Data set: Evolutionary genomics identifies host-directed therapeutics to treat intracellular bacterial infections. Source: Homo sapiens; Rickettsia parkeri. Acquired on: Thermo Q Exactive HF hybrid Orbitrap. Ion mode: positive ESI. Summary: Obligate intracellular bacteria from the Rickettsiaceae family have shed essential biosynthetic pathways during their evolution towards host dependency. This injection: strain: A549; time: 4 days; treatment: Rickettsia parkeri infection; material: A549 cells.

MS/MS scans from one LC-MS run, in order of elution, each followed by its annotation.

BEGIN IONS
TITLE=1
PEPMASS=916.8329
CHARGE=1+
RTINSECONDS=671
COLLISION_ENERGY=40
67.0551 41 C5H7+
69.0708 38 C5H9+
71.0864 9 C5H11+
74.0973 8 C4H12N+
79.0551 17 C6H7+
81.0707 45 C6H9+
83.0863 27 C6H11+
93.0706 19 C7H9+
95.0862 41 C7H11+
97.1018 18 C7H13+
107.0862 10 C8H11+
109.1017 18 C8H13+
121.1016 16 C9H13+
135.1169 11 C10H15+
577.5200 11
589.5197 14
591.5352 8
603.5360 51
617.5515 100
631.5665 13
643.5673 12
645.5835 11 C42H77O4+
END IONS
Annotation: [M+NH4]+ of TG 55:3, C58H106O6 (rule-based lipid annotation). Sum composition; the individual chains are not resolved.

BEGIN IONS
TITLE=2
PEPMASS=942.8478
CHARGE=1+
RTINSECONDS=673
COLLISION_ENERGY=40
67.0551 85 C5H7+
69.0708 55 C5H9+
79.0551 33 C6H7+
81.0707 88 C6H9+
83.0863 40 C6H11+
91.0550 14 C7H7+
93.0706 39 C7H9+
95.0862 84 C7H11+
97.1019 26 C7H13+
107.0861 21 C8H11+
109.1018 32 C8H13+
121.1016 32 C9H13+
135.1170 19 C10H15+
603.5361 38
615.5355 15
617.5511 29
629.5525 25 C41H73O4+
631.5646 12
643.5671 100
645.5831 13
657.5824 12
671.5982 22
END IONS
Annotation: Lipid: TG 57:4 (C60H108O6, [M+NH4]+).

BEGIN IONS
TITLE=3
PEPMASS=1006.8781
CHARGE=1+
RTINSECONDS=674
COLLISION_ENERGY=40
79.0551 62 C6H7+
81.0707 100 C6H9+
83.0863 41 C6H11+
88.1128 92
91.0550 62 C7H7+
93.0706 63 C7H9+
95.0863 88 C7H11+
97.1019 23 C7H13+
105.0705 35 C8H9+
107.0861 31 C8H11+
109.1018 30 C8H13+
117.0705 20 C9H9+
119.0860 19 C9H11+
121.1016 38 C9H13+
131.0858 23 C10H11+
133.1015 17 C10H13+
135.1171 27 C10H15+
145.1016 20 C11H13+
339.2901 18
601.5178 19
603.5370 40 C39H71O4+
707.5987 72
END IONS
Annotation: Composition C65H116NO6+; not identified further. Likely class: Glycerolipids.

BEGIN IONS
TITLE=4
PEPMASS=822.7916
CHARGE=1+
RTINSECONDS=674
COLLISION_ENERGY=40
57.0344 26 C3H5O+
57.0708 100 C4H9+
67.0552 18 C5H7+
69.0708 42 C5H9+
71.0864 68 C5H11+
79.0551 4 C6H7+
81.0708 20 C6H9+
83.0863 28 C6H11+
85.1020 43 C6H13+
93.0708 5 C7H9+
95.0862 19 C7H11+
97.1019 24 C7H13+
109.1018 12 C8H13+
111.1180 6 C8H15+
135.1174 5 C10H15+
523.5127 16 C34H67O3+
535.5082 17
537.5154 9
549.5279 61 C36H69O3+
551.5431 33 C36H71O3+
563.5438 28 C37H71O3+
577.5469 9
END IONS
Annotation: Tentative composition C52H104NO5+.

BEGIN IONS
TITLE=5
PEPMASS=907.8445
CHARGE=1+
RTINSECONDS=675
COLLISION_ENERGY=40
67.0551 85 C5H7+
69.0708 97 C5H9+
71.0864 45 C5H11+
81.0707 95 C6H9+
82.0740 25
83.0864 66 C6H11+
85.1020 34 C6H13+
93.0706 26 C7H9+
95.0863 85 C7H11+
96.0896 35
97.1019 35 C7H13+
102.1284 52 C6H16N+
109.1018 39 C8H13+
578.5233 40
579.5262 68
580.5291 45
605.5441 40
606.5520 77
607.5579 100
608.5618 88
633.5745 48 C40H75NO4+•
634.5767 48
END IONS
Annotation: Composition C56H111N2O6+; not identified further. Another ion of the same compound would help confirm this.

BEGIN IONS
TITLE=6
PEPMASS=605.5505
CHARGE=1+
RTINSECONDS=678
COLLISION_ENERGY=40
55.0552 27 C4H7+
57.0708 44 C4H9+
67.0551 31 C5H7+
69.0708 35 C5H9+
71.0864 25 C5H11+
79.0551 10 C6H7+
81.0707 38 C6H9+
83.0863 23 C6H11+
85.1019 12 C6H13+
93.0707 10 C7H9+
95.0863 40 C7H11+
97.1019 16 C7H13+
107.0862 5 C8H11+
109.1018 16 C8H13+
111.1174 5 C8H15+
121.1017 7 C9H13+
123.1174 7 C9H15+
135.1172 6 C10H15+
149.1327 3 C11H17+
239.2377 3 C16H31O+
265.2520 8
605.5513 100 C39H73O4+ precursor
END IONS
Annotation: Composition C39H73O4+; not identified further.

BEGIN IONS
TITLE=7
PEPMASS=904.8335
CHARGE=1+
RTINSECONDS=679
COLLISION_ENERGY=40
67.0551 34 C5H7+
69.0708 37 C5H9+
71.0864 20 C5H11+
79.0551 11 C6H7+
81.0707 41 C6H9+
83.0863 27 C6H11+
85.1020 12 C6H13+
93.0706 15 C7H9+
95.0863 42 C7H11+
97.1019 20 C7H13+
107.0861 8 C8H11+
109.1017 19 C8H13+
111.1173 4
121.1017 12 C9H13+
123.1174 6 C9H15+
135.1173 10 C10H15+
265.2534 5 C18H33O+
577.5200 41
603.5359 43
605.5518 100
631.5672 31
633.5825 6
END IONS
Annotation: Level 3: TG 54:2 | C57H106O6 | [M+NH4]+.

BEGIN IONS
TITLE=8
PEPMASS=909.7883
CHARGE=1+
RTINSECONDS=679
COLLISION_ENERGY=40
67.0551 10 C5H7+
69.0708 12 C5H9+
71.0865 6 C5H11+
74.0974 3
79.0549 4 C6H7+
81.0707 12 C6H9+
83.0863 10 C6H11+
85.1020 4 C6H13+
93.0705 3 C7H9+
95.0863 11 C7H11+
97.1019 6 C7H13+
101.0836 3
109.1017 5 C8H13+
121.1017 4 C9H13+
135.1169 3 C10H15+
301.7794 3
599.5065 3
605.5511 3 C37H74NaO4+
609.5628 3
625.5196 4 C39H70NaO4+
627.5341 6 C39H72NaO4+
909.7897 100 C57H106NaO6+ precursor
END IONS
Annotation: Likely formula C57H106O6 ([M+Na]+, ion C57H106NaO6+). Likely class: Glycerolipids.

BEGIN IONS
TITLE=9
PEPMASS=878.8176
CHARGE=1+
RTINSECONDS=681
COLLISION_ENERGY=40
67.0551 35 C5H7+
69.0707 27 C5H9+
71.0864 38 C5H11+
79.0550 9 C6H7+
81.0707 38 C6H9+
83.0863 25 C6H11+
85.1019 21 C6H13+
93.0705 11 C7H9+
95.0862 44 C7H11+
97.1018 15 C7H13+
107.0862 6 C8H11+
109.1017 18 C8H13+
121.1017 8 C9H13+
123.1169 6 C9H15+
135.1170 6 C10H15+
265.2522 5
549.4879 5
551.5022 16
577.5199 100
579.5358 84
605.5513 96
607.5658 7
END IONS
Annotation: triacylglycerol; TG 52:1; C55H104O6; [M+NH4]+. Sum composition; the individual chains are not resolved.

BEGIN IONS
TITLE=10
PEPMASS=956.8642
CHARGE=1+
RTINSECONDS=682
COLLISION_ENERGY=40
67.0551 69 C5H7+
69.0708 45 C5H9+
79.0551 27 C6H7+
81.0707 68 C6H9+
83.0863 34 C6H11+
91.0550 11 C7H7+
93.0706 27 C7H9+
95.0862 59 C7H11+
97.1019 18 C7H13+
107.0860 16 C8H11+
109.1017 22 C8H13+
121.1016 23 C9H13+
135.1170 14 C10H15+
547.4749 11 C35H63O4+
575.5045 28
603.5359 37
629.5511 26
631.5668 26
657.5826 100
659.5986 20
683.5985 10
685.6137 44
END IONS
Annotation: triacylglycerol; TG 58:4; C61H110O6; [M+NH4]+.

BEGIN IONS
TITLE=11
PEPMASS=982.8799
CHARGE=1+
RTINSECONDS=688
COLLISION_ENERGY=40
69.0707 55 C5H9+
71.0865 17 C5H11+
79.0551 52 C6H7+
81.0707 100 C6H9+
83.0863 45 C6H11+
91.0550 34 C7H7+
93.0706 56 C7H9+
95.0862 87 C7H11+
97.1019 26 C7H13+
105.0704 23 C8H9+
107.0861 26 C8H11+
109.1018 35 C8H13+
121.1016 38 C9H13+
135.1171 24 C10H15+
577.5202 38
603.5366 25 C39H71O4+
631.5673 29
655.5674 22
683.5983 77
685.6132 19
709.6147 25
711.6295 17
END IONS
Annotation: Lipid: TG 60:5 (C63H112O6, [M+NH4]+).

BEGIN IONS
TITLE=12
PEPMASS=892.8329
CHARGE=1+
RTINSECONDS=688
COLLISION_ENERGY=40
67.0552 31 C5H7+
69.0708 30 C5H9+
71.0864 32 C5H11+
74.0973 100
79.0552 7 C6H7+
81.0707 40 C6H9+
83.0863 21 C6H11+
85.1020 17 C6H13+
93.0706 8 C7H9+
95.0863 41 C7H11+
97.1019 15 C7H13+
109.1018 18 C8H13+
121.1019 5 C9H13+
123.1174 7 C9H15+
551.5027 5
565.5198 10
577.5203 23
579.5370 14 C37H71O4+
591.5360 49
593.5515 40
605.5518 31
619.5675 44
END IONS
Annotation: Composition C56H110NO6+; not identified further. Likely class: Glycerolipids.

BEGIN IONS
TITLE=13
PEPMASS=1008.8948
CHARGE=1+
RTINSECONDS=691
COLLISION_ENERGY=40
71.0864 17 C5H11+
79.0551 57 C6H7+
81.0707 100 C6H9+
83.0863 44 C6H11+
91.0550 50 C7H7+
93.0706 58 C7H9+
95.0862 89 C7H11+
97.1019 26 C7H13+
105.0705 31 C8H9+
107.0862 31 C8H11+
109.1018 35 C8H13+
119.0860 20 C9H11+
121.1017 39 C9H13+
131.0858 20 C10H11+
133.1014 16 C10H13+
135.1172 30 C10H15+
339.2898 17
603.5359 60
631.5678 22 C41H75O4+
685.6144 22
709.6141 91
737.6428 14
END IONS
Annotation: Composition C65H118NO6+; not identified further.

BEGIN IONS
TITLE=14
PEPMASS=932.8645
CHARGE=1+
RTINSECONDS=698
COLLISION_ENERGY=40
67.0551 73 C5H7+
69.0707 73 C5H9+
71.0864 40 C5H11+
79.0550 22 C6H7+
81.0707 79 C6H9+
83.0863 50 C6H11+
85.1019 21 C6H13+
93.0706 25 C7H9+
95.0862 84 C7H11+
97.1018 31 C7H13+
109.1017 33 C8H13+
121.1016 19 C9H13+
135.1170 15 C10H15+
521.4571 13
549.4888 54
577.5200 56
605.5517 51
631.5665 34
633.5826 100
659.5984 80
661.6144 32
687.6293 26
END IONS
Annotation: Lipid: TG 56:2 (C59H110O6, [M+NH4]+).

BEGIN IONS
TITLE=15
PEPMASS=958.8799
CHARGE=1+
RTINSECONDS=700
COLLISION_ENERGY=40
67.0551 53 C5H7+
69.0708 54 C5H9+
71.0864 12 C5H11+
79.0551 20 C6H7+
81.0707 58 C6H9+
83.0864 35 C6H11+
93.0706 22 C7H9+
95.0863 52 C7H11+
97.1019 22 C7H13+
107.0861 11 C8H11+
109.1018 21 C8H13+
121.1016 18 C9H13+
135.1172 14 C10H15+
547.4733 13
549.4883 18
575.5043 40
577.5214 19 C37H69O4+
603.5361 32
631.5671 18
659.5984 100
685.6143 20
687.6298 55
END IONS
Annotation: Lipid: TG 58:3 (C61H112O6, [M+NH4]+).

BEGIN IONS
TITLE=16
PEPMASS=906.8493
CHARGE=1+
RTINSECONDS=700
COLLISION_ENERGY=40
67.0551 38 C5H7+
69.0708 36 C5H9+
71.0864 41 C5H11+
79.0551 9 C6H7+
81.0707 43 C6H9+
83.0863 27 C6H11+
85.1019 20 C6H13+
93.0707 10 C7H9+
95.0862 50 C7H11+
97.1019 17 C7H13+
109.1018 20 C8H13+
121.1016 10 C9H13+
123.1172 8 C9H15+
523.4724 7
549.4888 7
551.5037 13
577.5195 33
579.5361 19
605.5517 100
607.5672 56
633.5830 61
661.6146 11
END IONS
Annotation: Level 3: TG 54:1 | C57H108O6 | [M+NH4]+.

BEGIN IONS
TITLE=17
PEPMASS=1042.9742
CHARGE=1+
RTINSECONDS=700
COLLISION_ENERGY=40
85.1020 12 C6H13+
102.1284 100
END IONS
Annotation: Composition C67H128NO6+; not identified further.

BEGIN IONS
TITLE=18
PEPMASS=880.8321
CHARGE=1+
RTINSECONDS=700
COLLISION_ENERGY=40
67.0551 27 C5H7+
69.0707 17 C5H9+
71.0864 45 C5H11+
74.0974 3
81.0707 28 C6H9+
83.0864 13 C6H11+
85.1020 21 C6H13+
88.1131 4
95.0862 32 C7H11+
97.1019 8 C7H13+
109.1016 15 C8H13+
123.1170 5 C9H15+
239.2370 3
267.2695 3
301.7821 3
495.4379 10
523.4709 6
551.5042 17
579.5350 100
607.5666 66
635.5967 12
END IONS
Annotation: Lipid: TG 52:0 (C55H106O6, [M+NH4]+). Sum composition; the individual chains are not resolved.

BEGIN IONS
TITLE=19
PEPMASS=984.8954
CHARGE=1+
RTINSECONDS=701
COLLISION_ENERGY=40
69.0707 47 C5H9+
79.0550 28 C6H7+
81.0707 67 C6H9+
83.0863 34 C6H11+
93.0706 26 C7H9+
95.0862 62 C7H11+
97.1018 20 C7H13+
107.0861 14 C8H11+
109.1017 23 C8H13+
121.1016 23 C9H13+
135.1171 16 C10H15+
573.4870 7
575.5041 49
577.5212 7 C37H69O4+
601.5195 16
603.5353 37
657.5797 8
659.5984 9
685.6138 100
687.6293 21
711.6306 8 C47H83O4+
713.6451 44
END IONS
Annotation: [M+NH4]+ of TG 60:4, C63H114O6 (rule-based lipid annotation). Sum composition; the individual chains are not resolved.

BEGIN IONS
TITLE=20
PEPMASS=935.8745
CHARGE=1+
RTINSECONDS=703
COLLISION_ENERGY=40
67.0551 93 C5H7+
69.0707 86 C5H9+
71.0864 46 C5H11+
79.0551 32 C6H7+
81.0707 100 C6H9+
82.0740 31
83.0863 68 C6H11+
95.0862 93 C7H11+
96.0895 34
97.1017 40 C7H13+
109.1018 36 C8H13+
121.1016 32 C9H13+
606.5521 33
607.5584 35
633.5742 35 C40H75NO4+•
634.5823 59 C40H76NO4+
635.5897 78
636.5919 62
661.6024 45 C42H79NO4+•
662.6110 67 C42H80NO4+
663.6211 59
664.6242 59
END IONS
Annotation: Composition C58H115N2O6+; not identified further. Another ion of the same compound would help confirm this.

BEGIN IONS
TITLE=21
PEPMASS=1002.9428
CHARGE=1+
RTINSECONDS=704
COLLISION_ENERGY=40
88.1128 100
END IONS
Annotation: Composition C64H124NO6+; not identified further.

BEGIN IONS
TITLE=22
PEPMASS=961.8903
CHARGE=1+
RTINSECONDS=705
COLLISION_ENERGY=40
67.0551 79 C5H7+
69.0708 76 C5H9+
79.0551 30 C6H7+
81.0707 79 C6H9+
82.0740 25
83.0863 52 C6H11+
88.1128 100 C5H14N+
93.0707 36 C7H9+
95.0863 78 C7H11+
96.0896 25
97.1019 37 C7H13+
102.1284 33 C6H16N+
109.1015 27 C8H13+
121.1016 29 C9H13+
577.5106 34 C36H67NO4+•
578.5156 22
660.6021 31
661.6061 58 C42H79NO4+•
662.6089 49
688.6298 37 C44H82NO4+
689.6361 58 C44H83NO4+•
690.6396 58
END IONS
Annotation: Composition C60H117N2O6+; not identified further. Another ion of the same compound would help confirm this.

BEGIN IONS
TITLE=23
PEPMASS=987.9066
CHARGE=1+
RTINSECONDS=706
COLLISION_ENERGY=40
69.0708 70 C5H9+
71.0865 22 C5H11+
79.0551 38 C6H7+
81.0707 100 C6H9+
82.0742 30
83.0864 41 C6H11+
88.1129 83 C5H14N+
93.0705 44 C7H9+
95.0863 91 C7H11+
96.0896 29
97.1019 24 C7H13+
102.1285 51 C6H16N+
107.0860 21 C8H11+
109.1015 32 C8H13+
121.1017 23 C9H13+
686.6168 22
687.6226 42 C44H81NO4+•
688.6273 58 C44H82NO4+
689.6389 42
690.6406 34
715.6527 32 C46H85NO4+•
716.6559 28
END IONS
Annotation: Composition C62H119N2O6+; not identified further. Another ion of the same compound would help confirm this.

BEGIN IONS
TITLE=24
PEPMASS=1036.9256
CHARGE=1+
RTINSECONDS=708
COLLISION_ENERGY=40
79.0550 59 C6H7+
81.0707 100 C6H9+
83.0863 41 C6H11+
91.0549 49 C7H7+
93.0706 57 C7H9+
95.0862 89 C7H11+
97.1018 24 C7H13+
105.0705 30 C8H9+
107.0861 29 C8H11+
109.1017 33 C8H13+
119.0860 19 C9H11+
121.1016 41 C9H13+
135.1171 23 C10H15+
603.5361 19
627.5348 24
631.5663 35
685.6128 33
687.6299 27
709.6132 24
713.6451 23
737.6447 73
765.6762 20
END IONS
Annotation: Composition C67H122NO6+; not identified further.

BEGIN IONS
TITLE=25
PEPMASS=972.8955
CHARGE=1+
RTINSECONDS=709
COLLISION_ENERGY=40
69.0708 56 C5H9+
71.0864 12 C5H11+
79.0551 20 C6H7+
81.0707 62 C6H9+
83.0863 39 C6H11+
93.0706 23 C7H9+
95.0863 60 C7H11+
97.1019 26 C7H13+
107.0861 13 C8H11+
109.1017 23 C8H13+
121.1016 24 C9H13+
135.1172 16 C10H15+
561.4880 13
575.5046 43
577.5201 16
589.5213 23 C38H69O4+
603.5355 19
659.5988 15
673.6141 100
687.6297 27
699.6305 18 C46H83O4+
701.6454 53
END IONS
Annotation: triacylglycerol; TG 59:3; C62H114O6; [M+NH4]+.
